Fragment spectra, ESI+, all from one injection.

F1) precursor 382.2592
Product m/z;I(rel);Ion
109.0649;0.24;C7H9O+
125.0961;0.35;
135.0804;0.53;
151.1118;0.63;C10H15O+
169.1224;0.23;C10H17O2+
187.1118;0.55;C13H15O+
251.1615;0.22;
297.1850;0.69;C20H25O2+
315.1957;1.00;C20H27O3+
333.2063;0.56;C20H29O4+
C21H36NO5+; most likely C21H32O5 as [M+NH4]+. No structure assigned. tR 630 s.

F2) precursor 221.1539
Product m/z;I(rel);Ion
107.0856;0.15;C8H11+
119.0856;0.11;C9H11+
153.0910;0.26;C9H13O2+
161.0962;0.37;C11H13O+
165.0547;0.21;
165.0910;0.33;C10H13O2+
179.1068;0.19;C11H15O2+
193.1587;0.35;C13H21O+
203.1431;0.13;C14H19O+
221.1537;1.00;C14H21O2+ precursor
Composition C14H21O2+; not identified further. tR 631 s.

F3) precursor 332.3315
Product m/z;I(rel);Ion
91.0542;0.46;C7H7+
240.2686;0.29;C16H34N+
332.3312;1.00;C23H42N+ precursor
Benzyl-dimethyl-tetradecylammonium, CCCCCCCCCCCCCC[N+](C)(C)Cc1ccccc1 or a close isomer (C23H42N, [M]+). Class: Benzene and substituted derivatives. tR 636 s.
Chance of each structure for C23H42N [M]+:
0.99 Benzyl-dimethyl-tetradecylammonium, CCCCCCCCCCCCCC[N+](C)(C)Cc1ccccc1
0.01 none of these

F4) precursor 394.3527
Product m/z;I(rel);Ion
85.1013;0.31;C6H13+
89.0598;1.00;
99.1168;0.03;
107.0703;0.08;C4H11O3+
133.0859;0.55;
151.0965;0.10;C6H15O4+
177.1121;0.13;
195.1226;0.97;C8H19O5+
377.3262;0.29;C21H45O5+
C21H48NO5+; most likely C21H44O5 as [M+NH4]+. No structure assigned. Class: Organooxygen compounds. tR 658 s.
Chance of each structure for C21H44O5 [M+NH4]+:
0.13 2-[2-[2-(2-tridecoxyethoxy)ethoxy]ethoxy]ethanol, CCCCCCCCCCCCCOCCOCCOCCOCCO
0.06 2-[2-[2-(2-tridecan-7-yloxyethoxy)ethoxy]ethoxy]ethanol, CCCCCCC(CCCCCC)OCCOCCOCCOCCO
0.04 CCCCCCCCCCCC(C)OCCOCCOCCOCCO (in silico)
0.77 none of these

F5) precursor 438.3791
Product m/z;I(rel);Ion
85.1013;0.21;C6H13+
89.0598;1.00;
117.0910;0.04;C6H13O2+
133.0859;0.73;
151.0965;0.06;C6H15O4+
177.1122;0.14;
195.1227;0.05;C8H19O5+
239.1490;0.60;C10H23O6+
421.3523;0.27;C23H49O6+
C23H52NO6+; most likely C23H48O6 as [M+NH4]+. No structure assigned. Class: Organooxygen compounds. tR 659 s.
Chance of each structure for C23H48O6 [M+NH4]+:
0.30 2-[2-[2-[2-(2-tridecoxyethoxy)ethoxy]ethoxy]ethoxy]ethanol, CCCCCCCCCCCCCOCCOCCOCCOCCOCCO
0.70 none of these

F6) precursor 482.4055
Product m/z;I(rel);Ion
83.0493;0.08;C5H7O+
85.1013;0.20;C6H13+
89.0598;1.00;
117.0910;0.15;C6H13O2+
133.0859;0.65;
171.1745;0.09;C11H23O+
177.1122;0.21;
229.2162;0.17;C14H29O2+
283.1751;0.38;C12H27O7+
465.3786;0.21;C25H53O7+
C25H56NO7+; most likely C25H52O7 as [M+NH4]+. No structure assigned. Class: Organooxygen compounds. tR 660 s.
Chance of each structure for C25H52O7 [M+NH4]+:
0.30 CCCCCCCCCCCCCOCCOCCOCCOCCOCCOCCO
0.09 CC(C)CCCCCCCCCCOCCOCCOCCOCCOCCOCCO
0.61 none of these

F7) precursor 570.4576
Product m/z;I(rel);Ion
85.1013;0.15;C6H13+
87.0442;0.04;C4H7O2+
89.0598;1.00;C4H9O2+
117.0911;0.03;
133.0859;0.71;
177.1121;0.21;C8H17O4+
221.1381;0.04;
283.1753;0.03;
371.2276;0.23;C16H35O9+
C29H64NO9+; most likely C29H60O9 as [M+NH4]+. No structure assigned. tR 662 s.
Chance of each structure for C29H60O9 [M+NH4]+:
0.26 CCCCCCCCCCCC(C)OCCOCCOCCOCCOCCOCCOCCOCCO
0.14 CCCCCCCCCCCCCOCCOCCOCCOCCOCCOCCOCCOCCO
0.04 CCCCCCCCCCC(CC)OCCOCCOCCOCCOCCOCCOCCOCCO (in silico)
0.03 CCCCCCC(CCCCCC)OCCOCCOCCOCCOCCOCCOCCOCCO (in silico)
0.53 none of these

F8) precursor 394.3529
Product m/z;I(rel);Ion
85.1013;0.28;C6H13+
89.0598;1.00;
103.0753;0.05;C5H11O2+
107.0703;0.07;C4H11O3+
117.0910;0.03;
133.0859;0.49;
151.0965;0.08;C6H15O4+
177.1122;0.11;
195.1226;0.72;C8H19O5+
377.3262;0.28;C21H45O5+
C21H48NO5+; most likely C21H44O5 as [M+NH4]+. No structure assigned. Class: Organooxygen compounds. tR 665 s.
Chance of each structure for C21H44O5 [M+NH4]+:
0.13 2-[2-[2-(2-tridecoxyethoxy)ethoxy]ethoxy]ethanol, CCCCCCCCCCCCCOCCOCCOCCOCCO
0.06 2-[2-[2-(2-tridecan-7-yloxyethoxy)ethoxy]ethoxy]ethanol, CCCCCCC(CCCCCC)OCCOCCOCCOCCO
0.04 CCCCCCCCCCCC(C)OCCOCCOCCOCCO (in silico)
0.77 none of these

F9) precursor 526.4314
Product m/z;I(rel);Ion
85.1014;0.11;C6H13+
87.0441;0.04;
89.0598;1.00;
101.0962;0.08;C6H13O+
117.0911;0.09;C6H13O2+
133.0860;0.70;
159.1381;0.04;
177.1122;0.20;
327.2014;0.29;C14H31O8+
509.4039;0.06;C27H57O8+
C27H60NO8+; most likely C27H56O8 as [M+NH4]+. No structure assigned. tR 665 s.
Chance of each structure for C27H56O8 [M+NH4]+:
0.19 CCCCCCCCCCCCCOCCOCCOCCOCCOCCOCCOCCO
0.10 CCCCCCCCCCCC(C)OCCOCCOCCOCCOCCOCCOCCO (in silico)
0.71 none of these

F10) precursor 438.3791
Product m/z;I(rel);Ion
85.1013;0.52;C6H13+
89.0598;1.00;
99.1168;0.06;C7H15+
117.0910;0.10;C6H13O2+
133.0859;0.59;
177.1121;0.11;
199.2056;0.07;C13H27O+
239.1489;0.56;C10H23O6+
257.2475;0.10;
421.3522;0.13;C23H49O6+
C23H52NO6+; most likely C23H48O6 as [M+NH4]+. No structure assigned. Class: Organooxygen compounds. tR 665 s.
Chance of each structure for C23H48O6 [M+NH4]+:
0.30 2-[2-[2-[2-(2-tridecoxyethoxy)ethoxy]ethoxy]ethoxy]ethanol, CCCCCCCCCCCCCOCCOCCOCCOCCOCCO
0.70 none of these

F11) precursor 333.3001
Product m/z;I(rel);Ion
85.1013;0.55;C6H13+
89.0598;1.00;
107.0702;0.06;C4H11O3+
117.0911;0.13;C6H13O2+
133.0859;0.14;
151.0965;0.55;C6H15O4+
Composition C19H41O4+; not identified further. Class: Organooxygen compounds. tR 667 s.

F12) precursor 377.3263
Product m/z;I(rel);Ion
85.1013;0.24;C6H13+
89.0598;1.00;
107.0704;0.06;C4H11O3+
133.0859;0.35;
151.0966;0.06;C6H15O4+
177.1122;0.07;
195.1228;0.21;C8H19O5+
377.3267;0.05;C21H45O5+ precursor
Composition C21H45O5+; not identified further. Class: Organooxygen compounds. tR 668 s.

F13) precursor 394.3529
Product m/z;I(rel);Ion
85.1013;0.15;C6H13+
89.0598;1.00;
107.0703;0.06;C4H11O3+
133.0859;0.42;
151.0965;0.06;C6H15O4+
177.1120;0.10;
195.1226;0.43;C8H19O5+
271.2631;0.03;
377.3263;0.40;C21H45O5+
C21H48NO5+; most likely C21H44O5 as [M+NH4]+. No structure assigned. Class: Organooxygen compounds. tR 670 s.
Chance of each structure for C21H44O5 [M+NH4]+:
0.13 2-[2-[2-(2-tridecoxyethoxy)ethoxy]ethoxy]ethanol, CCCCCCCCCCCCCOCCOCCOCCOCCO
0.06 2-[2-[2-(2-tridecan-7-yloxyethoxy)ethoxy]ethoxy]ethanol, CCCCCCC(CCCCCC)OCCOCCOCCOCCO
0.04 CCCCCCCCCCCC(C)OCCOCCOCCOCCO (in silico)
0.77 none of these

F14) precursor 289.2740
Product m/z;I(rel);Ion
85.1014;0.27;C6H13+
89.0598;1.00;
107.0704;0.76;C4H11O3+
Composition C17H37O3+; not identified further. tR 671 s.

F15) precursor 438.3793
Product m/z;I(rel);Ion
83.0857;0.05;C6H11+
85.1013;0.23;C6H13+
89.0598;1.00;
97.1011;0.06;C7H13+
101.0603;0.05;C5H9O2+
133.0858;0.54;
149.0238;0.10;
177.1121;0.13;
239.1496;0.26;C10H23O6+
421.3528;0.27;C23H49O6+
C23H52NO6+; most likely C23H48O6 as [M+NH4]+. No structure assigned. Class: Organooxygen compounds. tR 672 s.
Chance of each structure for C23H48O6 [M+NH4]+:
0.30 2-[2-[2-[2-(2-tridecoxyethoxy)ethoxy]ethoxy]ethoxy]ethanol, CCCCCCCCCCCCCOCCOCCOCCOCCOCCO
0.70 none of these

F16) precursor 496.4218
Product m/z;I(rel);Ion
85.1013;0.06;C6H13+
89.0599;1.00;
133.0860;0.67;
177.1124;0.22;
195.1229;0.05;C8H19O5+
239.1490;0.04;C10H23O6+
283.1753;0.58;C12H27O7+
C26H58NO7+; most likely C26H54O7 as [M+NH4]+. No structure assigned. Class: Organooxygen compounds. tR 677 s.
Chance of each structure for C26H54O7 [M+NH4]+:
0.30 3,6,9,12,15,18-Hexaoxadotriacontan-1-ol, CCCCCCCCCCCCCCOCCOCCOCCOCCOCCOCCO
0.07 CCCCCCCCCCCCC(C)OCCOCCOCCOCCOCCOCCO (in silico)
0.63 none of these

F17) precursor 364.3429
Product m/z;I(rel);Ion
85.1014;0.18;C6H13+
89.0599;1.00;
99.1163;0.08;C7H15+
107.0706;0.10;C4H11O3+
133.0861;0.31;
149.0233;0.46;
150.0270;0.31;
151.0966;0.70;C6H15O4+
170.1931;0.06;
347.3159;0.22;C20H43O4+
C20H46NO4+; most likely C20H42O4 as [M+NH4]+. No structure assigned. Class: Organooxygen compounds. tR 687 s.
Chance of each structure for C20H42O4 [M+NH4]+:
0.30 2-[2-(2-tetradecoxyethoxy)ethoxy]ethanol, CCCCCCCCCCCCCCOCCOCCOCCO
0.70 none of these

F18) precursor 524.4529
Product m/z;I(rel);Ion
83.0857;0.06;C6H11+
85.1013;1.00;C6H13+
99.1169;0.09;C7H15+
101.0961;0.06;C6H13O+
117.0911;0.40;C6H13O2+
141.1638;0.08;C10H21+
175.1329;0.08;C9H19O3+
199.2055;0.17;C13H27O+
257.2474;0.27;C16H33O2+
507.4212;0.06;
C28H62NO7+; most likely C28H58O7 as [M+NH4]+. No structure assigned. Class: Organooxygen compounds. tR 703 s.
Chance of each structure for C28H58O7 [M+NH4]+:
0.22 CCCCCCCCCCOCC(C)OCC(C)OCC(C)OCC(C)OCC(C)OCC(C)O (in silico)
0.78 none of these

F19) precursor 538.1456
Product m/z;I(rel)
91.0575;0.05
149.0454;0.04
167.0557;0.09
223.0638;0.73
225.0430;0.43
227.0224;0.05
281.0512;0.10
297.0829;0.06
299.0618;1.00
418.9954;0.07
No annotation. tR 711 s.

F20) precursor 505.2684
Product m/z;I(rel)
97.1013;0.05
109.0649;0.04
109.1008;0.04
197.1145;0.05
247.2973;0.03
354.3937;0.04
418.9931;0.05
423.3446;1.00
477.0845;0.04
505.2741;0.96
No annotation. tR 720 s.

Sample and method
Source given for the study: environmental samples
MS platform: Q Exactive
Preparation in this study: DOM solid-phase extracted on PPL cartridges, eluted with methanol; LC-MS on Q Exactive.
Extract: PPL solid-phase extraction, methanol
Material: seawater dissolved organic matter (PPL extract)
Setting: water depth 10 m
Dataset: DOM - Patagonia Fjord
MassIVE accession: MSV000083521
